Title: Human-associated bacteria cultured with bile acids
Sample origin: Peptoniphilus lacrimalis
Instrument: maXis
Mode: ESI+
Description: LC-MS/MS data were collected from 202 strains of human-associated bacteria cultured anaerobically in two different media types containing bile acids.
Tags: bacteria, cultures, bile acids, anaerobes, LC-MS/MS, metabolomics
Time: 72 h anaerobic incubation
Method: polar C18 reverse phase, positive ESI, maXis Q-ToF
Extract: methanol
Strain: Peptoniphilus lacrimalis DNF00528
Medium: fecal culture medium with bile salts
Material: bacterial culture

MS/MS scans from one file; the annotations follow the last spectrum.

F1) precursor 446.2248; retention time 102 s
mz[86.0602]=100 [C4H8NO+]  mz[86.0963]=17 [C5H12N+]  mz[143.0812]=56 [C6H11N2O2+]  mz[143.1180]=30 [C7H15N2O+]  mz[145.0622]=8  mz[171.0764]=34 [C7H11N2O3+]  mz[205.0804]=8  mz[231.0989]=14 [C12H13N3O2+•]  mz[258.1076]=21 [C10H16N3O5+]  mz[276.1194]=97 [C10H18N3O6+]
F2) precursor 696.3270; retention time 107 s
mz[97.0272]=33 [C3H3N3O+•]  mz[115.0380]=16 [C5H7O3+]  mz[234.1193]=12 [C7H16N5O4+]  mz[280.1199]=100  mz[298.1331]=13  mz[366.1558]=15  mz[404.2708]=13  mz[415.6977]=13  mz[542.2646]=13  mz[543.2488]=16
F3) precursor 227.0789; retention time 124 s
mz[84.0439]=24 [C4H6NO+]  mz[86.0968]=51  mz[116.0712]=100 [C5H10NO2+]  mz[135.9449]=8  mz[141.0720]=11  mz[143.0767]=9  mz[145.1027]=9  mz[152.9532]=8  mz[160.0957]=8  mz[183.1184]=17
F4) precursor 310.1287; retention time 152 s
mz[86.0975]=3  mz[105.0701]=12 [C8H9+]  mz[117.0565]=4  mz[120.0821]=4  mz[130.0659]=9 [C9H8N+]  mz[132.0808]=100 [C9H10N+]  mz[133.0850]=8  mz[150.0934]=4  mz[178.0861]=14 [C10H12NO2+]  mz[264.1237]=17 [C14H18NO4+ (loss of CH2O2)]
F5) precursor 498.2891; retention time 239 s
mz[107.0856]=27 [C8H11+]  mz[126.0224]=85 [C2H8NO3S+]  mz[208.0632]=55 [C7H14NO4S+]  mz[209.1344]=49  mz[227.1425]=56 [C16H19O+]  mz[241.1672]=36  mz[319.2400]=60 [C24H31+]  mz[337.2529]=100 [C24H33O+]  mz[462.2644]=54 [C26H40NO4S+ (loss of 2 H2O)]  mz[463.2687]=27
F6) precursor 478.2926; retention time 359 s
mz[81.0705]=13 [C6H9+]  mz[95.0839]=31  mz[173.0228]=15  mz[306.2766]=24  mz[337.2756]=100 [C21H37O3+]  mz[338.2773]=16  mz[431.2461]=37  mz[435.2510]=14 [C21H40O7P+ (loss of C2H5N)]  mz[437.2628]=37  mz[449.2520]=21

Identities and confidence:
F1 (446.2248): C18H32N5O8+; most likely C18H31N5O8 as [M+H]+. No structure assigned.
Chance of each structure for C18H31N5O8 [M+H]+: CC(C)CC(NC(=O)CN)C(=O)N1CC(O)CC1C(=O)NCC(=O)NC(CO)C(=O)O (in silico) (0.07); CCC(C)C(NC(=O)CN)C(=O)N1CC(O)CC1C(=O)NCC(=O)NC(CO)C(=O)O (in silico) (0.04); something else (0.89)
F2 (696.3270): C38H43FN7O5+ fits the precursor and fragments; [M+H]+ of C38H42FN7O5. Structure not assigned.
F3 (227.0789): The ion is C11H12N2NaO2+. This ion alone may not settle the call.
F4 (310.1287): C15H20NO6+; most likely C15H19NO6 as [M+H]+. No structure assigned. Likely class: Carboxylic acids and derivatives.
F5 (498.2891): The ion is C26H44NO6S+. Likely class: Steroids and steroid derivatives.
F6 (478.2926): The ion is C23H45NO7P+. Likely class: Glycerophospholipids.
